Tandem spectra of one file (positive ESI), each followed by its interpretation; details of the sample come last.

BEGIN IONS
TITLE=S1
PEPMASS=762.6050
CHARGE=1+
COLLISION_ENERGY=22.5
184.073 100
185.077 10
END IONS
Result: C42H85NO8P+; most likely C42H84NO8P as [M+H]+. No structure assigned. Estimated probability 1.00. tR 9.9 min.
Peak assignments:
- 184.073 C5H15NO4P+

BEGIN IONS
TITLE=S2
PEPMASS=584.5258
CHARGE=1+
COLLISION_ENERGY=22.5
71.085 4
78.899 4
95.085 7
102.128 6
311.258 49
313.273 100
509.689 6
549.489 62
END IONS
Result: diacylglycerol; DG 16:0_16:1; C35H66O5; [M+NH4]+. Chain lengths come from the fragments; sn-positions and double-bond positions are open. tR 10.0 min.
Peak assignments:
- 549.489 C35H65O4+
- 313.273 C19H37O3+
- 311.258 C19H35O3+
- 102.128 C6H16N+
- 95.085 C7H11+

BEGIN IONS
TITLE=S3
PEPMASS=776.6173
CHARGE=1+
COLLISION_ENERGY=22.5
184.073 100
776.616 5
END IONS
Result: Lipid PC 35:0 (C43H86NO8P, [M+H]+); chains and positions are not fixed. Estimated probability 1.00. tR 9.9 min.
Peak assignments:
- 776.616 C43H87NO8P+ (precursor)
- 184.073 C5H15NO4P+

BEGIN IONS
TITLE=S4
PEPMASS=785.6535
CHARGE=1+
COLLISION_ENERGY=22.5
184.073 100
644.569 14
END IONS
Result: Lipid SM 40:2;O2 (C45H89N2O6P, [M+H]+); chains and positions are not fixed. Estimated probability 0.91. tR 9.9 min.
Peak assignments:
- 184.073 C5H15NO4P+

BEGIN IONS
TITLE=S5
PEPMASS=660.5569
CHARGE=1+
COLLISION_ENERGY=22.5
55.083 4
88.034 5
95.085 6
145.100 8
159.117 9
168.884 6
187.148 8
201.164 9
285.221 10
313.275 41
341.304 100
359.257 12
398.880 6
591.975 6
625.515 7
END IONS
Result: Lipid: DG 38:5 (C41H70O5, [M+NH4]+). tR 9.9 min.
Peak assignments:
- 359.257 C23H35O3+
- 341.304 C21H41O3+
- 313.275 C19H37O3+
- 285.221 C20H29O+
- 201.164 C15H21+
- 187.148 C14H19+
- 159.117 C12H15+
- 145.100 C11H13+
- 95.085 C7H11+

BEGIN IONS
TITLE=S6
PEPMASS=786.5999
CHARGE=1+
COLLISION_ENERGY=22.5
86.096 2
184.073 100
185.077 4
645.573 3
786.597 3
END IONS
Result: Ion formula C44H85NO8P+; adduct and structure open. Estimated probability 1.00. tR 9.9 min.
Peak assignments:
- 786.597 C44H85NO8P+ (precursor)
- 184.073 C5H15NO4P+

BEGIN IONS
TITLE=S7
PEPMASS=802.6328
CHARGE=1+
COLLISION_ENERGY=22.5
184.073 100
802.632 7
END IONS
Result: C45H89NO8P+; most likely C45H88NO8P as [M+H]+. No structure assigned. Class: Glycerophospholipids. Estimated probability 1.00. tR 10.0 min.
Peak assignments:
- 802.632 C45H89NO8P+ (precursor)
- 184.073 C5H15NO4P+

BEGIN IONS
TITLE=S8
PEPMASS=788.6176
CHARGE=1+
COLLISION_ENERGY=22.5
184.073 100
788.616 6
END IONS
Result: C44H87NO8P+; most likely C44H86NO8P as [M+H]+. No structure assigned. Estimated probability 0.99. tR 10.0 min.
Peak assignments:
- 788.616 C44H87NO8P+ (precursor)
- 184.073 C5H15NO4P+

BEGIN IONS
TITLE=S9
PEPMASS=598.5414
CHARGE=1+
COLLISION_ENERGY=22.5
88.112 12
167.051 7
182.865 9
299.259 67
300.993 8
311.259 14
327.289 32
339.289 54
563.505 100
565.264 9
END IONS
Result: Ion formula C36H72NO5+; adduct and structure open. Estimated probability 1.00. tR 9.9 min.
Peak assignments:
- 563.505 C36H67O4+
- 339.289 C21H39O3+
- 327.289 C20H39O3+
- 311.259 C19H35O3+
- 299.259 C18H35O3+

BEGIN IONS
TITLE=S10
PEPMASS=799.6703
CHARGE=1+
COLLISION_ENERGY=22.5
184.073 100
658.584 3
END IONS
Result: Lipid SM 41:2;O2 (C46H91N2O6P, [M+H]+); chains and positions are not fixed. Estimated probability 1.00. tR 10.1 min.
Peak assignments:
- 184.073 C5H15NO4P+

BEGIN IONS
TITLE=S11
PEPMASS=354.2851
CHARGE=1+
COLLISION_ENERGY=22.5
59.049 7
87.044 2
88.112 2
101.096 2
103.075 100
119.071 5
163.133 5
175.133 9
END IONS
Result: C17H40NO6+; most likely C17H36O6 as [M+NH4]+. No structure assigned. Estimated probability 0.93. tR 9.9 min.
Peak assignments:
- 175.133 C9H19O3+
- 163.133 C8H19O3+
- 119.071 C5H11O3+
- 103.075 C5H11O2+
- 59.049 C3H7O+
Ranked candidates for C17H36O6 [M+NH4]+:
- CCCCOCCOCCOCOCCOCCOCCCC (24%)
- other (76%)

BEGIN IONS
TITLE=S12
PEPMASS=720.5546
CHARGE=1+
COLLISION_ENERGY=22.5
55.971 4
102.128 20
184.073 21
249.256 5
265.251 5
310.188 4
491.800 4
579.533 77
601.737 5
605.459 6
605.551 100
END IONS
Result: Ion formula C39H79NO8P+; adduct and structure open. Estimated probability 1.00. tR 9.9 min.
Peak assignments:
- 579.533 C37H71O4+
- 265.251 C18H33O+
- 249.256 C18H33+
- 184.073 C5H15NO4P+
- 102.128 C6H16N+

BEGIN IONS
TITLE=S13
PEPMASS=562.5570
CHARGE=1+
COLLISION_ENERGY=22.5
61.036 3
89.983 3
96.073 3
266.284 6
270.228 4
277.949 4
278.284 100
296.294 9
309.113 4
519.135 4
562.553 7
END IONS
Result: C37H72NO2+; most likely C37H73NO3 as [M+H-H2O]+. No structure assigned. Estimated probability 0.98. tR 10.1 min.
Peak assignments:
- 562.553 C37H72NO2+ (precursor)
- 296.294 C19H38NO+
- 278.284 C19H36N+
- 266.284 C18H36N+

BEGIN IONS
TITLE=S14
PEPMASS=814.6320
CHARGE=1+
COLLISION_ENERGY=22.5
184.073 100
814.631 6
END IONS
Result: C46H89NO8P+; most likely C46H88NO8P as [M+H]+. No structure assigned. Estimated probability 1.00. tR 10.0 min.
Peak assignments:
- 814.631 C46H89NO8P+ (precursor)
- 184.073 C5H15NO4P+

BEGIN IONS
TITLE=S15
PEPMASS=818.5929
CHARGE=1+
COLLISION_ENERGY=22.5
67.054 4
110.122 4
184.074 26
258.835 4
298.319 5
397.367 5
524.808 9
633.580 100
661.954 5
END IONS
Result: [M+H]+ of PS 38:1, C44H84NO10P (rule-based lipid annotation). Sum composition; the individual chains are not resolved. tR 10.1 min.
Peak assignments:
- 633.580 C41H77O4+
- 397.367 C25H49O3+
- 67.054 C5H7+

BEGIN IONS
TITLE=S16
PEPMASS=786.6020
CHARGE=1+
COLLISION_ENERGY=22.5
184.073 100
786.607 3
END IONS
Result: PC 36:2, C44H84NO8P, [M+H]+; phosphatidylcholine by its class-specific fragments. Only the total of carbons and double bonds is known. tR 10.1 min.
Peak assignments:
- 786.607 C44H85NO8P+ (precursor)
- 184.073 C5H15NO4P+

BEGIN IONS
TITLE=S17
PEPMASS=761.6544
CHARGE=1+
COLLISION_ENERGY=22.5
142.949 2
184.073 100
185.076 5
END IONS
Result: Lipid SM 38:0;O2 (C43H89N2O6P, [M+H]+); chains and positions are not fixed. Estimated probability 0.98. tR 10.0 min.
Peak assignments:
- 184.073 C5H15NO4P+

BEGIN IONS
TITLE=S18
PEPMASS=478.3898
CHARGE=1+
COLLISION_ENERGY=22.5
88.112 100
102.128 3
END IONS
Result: Ion formula C29H52NO4+; adduct and structure open. Estimated probability 0.97. tR 10.0 min.
Peak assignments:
- 88.112 C5H14N+

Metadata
Organism: Homo sapiens
Mass spectrometer: Thermo Q Exactive Orbitrap
Sample: method: Reversed phase; Acquity CSH C18 (100 x 2.1mm, 1.7um); strain: HepG2; time: 24 h; treatment: desaturase inhibitor; material: HepG2 cells; variable: SDC_i
Dataset: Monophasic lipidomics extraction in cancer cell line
